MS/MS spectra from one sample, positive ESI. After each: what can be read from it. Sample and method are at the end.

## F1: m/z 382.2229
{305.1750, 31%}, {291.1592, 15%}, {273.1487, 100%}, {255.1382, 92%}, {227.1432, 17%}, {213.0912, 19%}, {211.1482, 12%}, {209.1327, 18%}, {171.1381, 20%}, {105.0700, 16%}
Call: Likely formula C20H28O6 ([M+NH4]+, ion C20H32NO6+). Confidence 0.99. Retention time: 9.3 min.
Peaks: 305.1750: C18H25O4+ loss of C2H7NO2; 291.1592: C17H23O4+ loss of C3H9NO2; 273.1487: C17H21O3+; 255.1382: C17H19O2+; 209.1327: C16H17+; 171.1381: C10H19O2+; 105.0700: C8H9+

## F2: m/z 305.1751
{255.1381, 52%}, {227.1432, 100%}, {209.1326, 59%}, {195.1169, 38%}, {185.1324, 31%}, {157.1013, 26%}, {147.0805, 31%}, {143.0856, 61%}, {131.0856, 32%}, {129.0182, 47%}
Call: Ion formula C18H25O4+; adduct and structure open. Confidence 1.00. Retention time: 9.3 min.
Peaks: 255.1381: C17H19O2+ loss of CH6O2; 227.1432: C16H19O+ loss of C2H6O3; 209.1326: C16H17+ loss of C2H8O4; 195.1169: C15H15+; 185.1324: C14H17+; 157.1013: C12H13+; 147.0805: C10H11O+; 143.0856: C11H11+; 131.0856: C10H11+; 129.0182: C5H5O4+

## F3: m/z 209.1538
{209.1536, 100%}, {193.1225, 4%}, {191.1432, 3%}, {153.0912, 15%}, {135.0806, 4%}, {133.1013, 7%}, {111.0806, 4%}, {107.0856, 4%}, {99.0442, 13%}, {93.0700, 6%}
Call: Ion formula C13H21O2+; adduct and structure open. Confidence 1.00. Retention time: 9.3 min.
Peaks: 209.1536: precursor; 193.1225: C12H17O2+ loss of CH4; 191.1432: C13H19O+ loss of H2O; 153.0912: C9H13O2+ loss of C4H8; 135.0806: C9H11O+ loss of C4H10O; 133.1013: C10H13+ loss of C3H8O2; 111.0806: C7H11O+ loss of C6H10O; 107.0856: C8H11+; 99.0442: C5H7O2+; 93.0700: C7H9+

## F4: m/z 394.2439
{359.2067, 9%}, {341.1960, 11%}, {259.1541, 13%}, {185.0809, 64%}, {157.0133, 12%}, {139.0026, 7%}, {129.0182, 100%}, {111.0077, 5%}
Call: Likely formula C18H32O8 ([M+NH4]+, ion C18H36NO8+). Likely class: Carboxylic acids and derivatives. Confidence 1.00. Retention time: 9.5 min.
Peaks: 359.2067: C18H31O7+ loss of H2O + NH3; 341.1960: C18H29O6+ loss of 2 H2O + NH3; 259.1541: C13H23O5+; 185.0809: C9H13O4+; 157.0133: C6H5O5+; 129.0182: C5H5O4+; 111.0077: C5H3O3+

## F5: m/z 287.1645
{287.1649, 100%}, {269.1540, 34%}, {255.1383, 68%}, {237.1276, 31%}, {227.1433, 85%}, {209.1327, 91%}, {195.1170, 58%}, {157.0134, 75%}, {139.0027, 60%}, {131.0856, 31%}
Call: Ion formula C18H23O3+; adduct and structure open. Confidence 0.99. Retention time: 9.3 min.
Peaks: 287.1649: precursor; 269.1540: C18H21O2+ loss of H2O; 255.1383: C17H19O2+ loss of CH4O; 237.1276: C17H17O+ loss of CH6O2; 227.1433: C16H19O+ loss of C2H4O2; 209.1327: C16H17+ loss of C2H6O3; 195.1170: C15H15+ loss of C3H8O3; 131.0856: C10H11+

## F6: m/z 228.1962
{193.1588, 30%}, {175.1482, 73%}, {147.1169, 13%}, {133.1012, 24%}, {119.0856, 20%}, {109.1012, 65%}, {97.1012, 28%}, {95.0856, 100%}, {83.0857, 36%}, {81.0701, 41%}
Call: Ion formula C13H26NO2+; adduct and structure open. Likely class: Fatty Acyls. Confidence 1.00. Retention time: 9.4 min.
Peaks: 193.1588: C13H21O+ loss of H2O + NH3; 175.1482: C13H19+ loss of 2 H2O + NH3; 147.1169: C11H15+ loss of C2H11NO2; 133.1012: C10H13+ loss of C3H13NO2; 119.0856: C9H11+; 109.1012: C8H13+; 97.1012: C7H13+; 95.0856: C7H11+; 83.0857: C6H11+; 81.0701: C6H9+

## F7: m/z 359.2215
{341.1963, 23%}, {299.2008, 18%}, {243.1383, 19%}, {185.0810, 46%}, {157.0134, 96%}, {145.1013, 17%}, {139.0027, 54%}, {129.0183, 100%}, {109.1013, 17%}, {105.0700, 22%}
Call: Ion formula C22H31O4+; adduct and structure open. Confidence 0.99. Retention time: 9.6 min.
Peaks: 299.2008: C20H27O2+ loss of C2H4O2; 243.1383: C16H19O2+; 185.0810: C9H13O4+; 145.1013: C11H13+; 129.0183: C5H5O4+; 109.1013: C8H13+; 105.0700: C8H9+

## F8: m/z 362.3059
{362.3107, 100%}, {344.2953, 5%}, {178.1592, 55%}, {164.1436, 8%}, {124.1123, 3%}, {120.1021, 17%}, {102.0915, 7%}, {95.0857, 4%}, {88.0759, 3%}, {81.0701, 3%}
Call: Not annotated. Retention time: 9.3 min.

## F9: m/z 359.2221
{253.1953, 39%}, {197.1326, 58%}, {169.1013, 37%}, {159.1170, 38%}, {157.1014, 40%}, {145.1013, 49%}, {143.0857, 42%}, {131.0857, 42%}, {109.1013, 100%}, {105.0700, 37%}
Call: Level 3: related to the [M+H-H2O]+ ion of 7-hydroxy-1,4a-dimethyl-9-oxo-7-propan-2-yl-2,3,4,4b,5,6,10,10a-octahydrophenanthrene-1-carboxylic acid, CC(C)C1(O)C=C2C(=O)CC3C(C)(C(=O)O)CCCC3(C)C2CC1, with +C2H2O (+42.0106 Da). Ion formula C22H31O4+. Probably an acetyl group added; the site is not known. The scaffold is a hypothesis. Retention time: 9.4 min.
Peaks: 253.1953: C19H25+; 197.1326: C15H17+; 169.1013: C13H13+; 159.1170: C12H15+; 157.1014: C12H13+; 145.1013: C11H13+; 143.0857: C11H11+; 131.0857: C10H11+; 109.1013: C8H13+; 105.0700: C8H9+

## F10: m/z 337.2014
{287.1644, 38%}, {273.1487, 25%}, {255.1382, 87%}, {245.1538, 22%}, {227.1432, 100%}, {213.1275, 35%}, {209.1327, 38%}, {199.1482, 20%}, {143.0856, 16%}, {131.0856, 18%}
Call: Ion formula C19H29O5+; adduct and structure open. Confidence 1.00. Retention time: 9.3 min.
Peaks: 287.1644: C18H23O3+ loss of CH6O2; 273.1487: C17H21O3+ loss of C2H8O2; 255.1382: C17H19O2+ loss of C2H10O3; 245.1538: C16H21O2+ loss of C3H8O3; 227.1432: C16H19O+; 209.1327: C16H17+; 199.1482: C15H19+; 143.0856: C11H11+; 131.0856: C10H11+

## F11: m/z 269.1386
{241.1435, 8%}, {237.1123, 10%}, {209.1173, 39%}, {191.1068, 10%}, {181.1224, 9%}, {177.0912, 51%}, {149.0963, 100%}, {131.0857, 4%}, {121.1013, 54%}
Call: Ion formula C14H21O5+; adduct and structure open. Confidence 1.00. Retention time: 9.4 min.
Peaks: 241.1435: C13H21O4+ loss of CO; 237.1123: C13H17O4+ loss of CH4O; 209.1173: C12H17O3+ loss of C2H4O2; 191.1068: C12H15O2+ loss of C2H6O3; 181.1224: C11H17O2+ loss of C3H4O3; 177.0912: C11H13O2+ loss of C3H8O3; 149.0963: C10H13O+; 131.0857: C10H11+; 121.1013: C9H13+

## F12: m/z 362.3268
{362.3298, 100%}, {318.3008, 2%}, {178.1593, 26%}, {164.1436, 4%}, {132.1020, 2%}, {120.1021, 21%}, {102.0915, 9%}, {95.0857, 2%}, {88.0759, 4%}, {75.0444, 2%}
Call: Unassigned. Retention time: 9.3 min.

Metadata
Source given for the study: environmental samples
Instrument: Q Exactive
Study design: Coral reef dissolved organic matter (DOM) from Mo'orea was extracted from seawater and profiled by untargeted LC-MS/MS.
Setting: coral reef, Mo'orea
Material: seawater DOM (PPL extract)
Method: Q Exactive LC-MS/MS, PPL extract
Study: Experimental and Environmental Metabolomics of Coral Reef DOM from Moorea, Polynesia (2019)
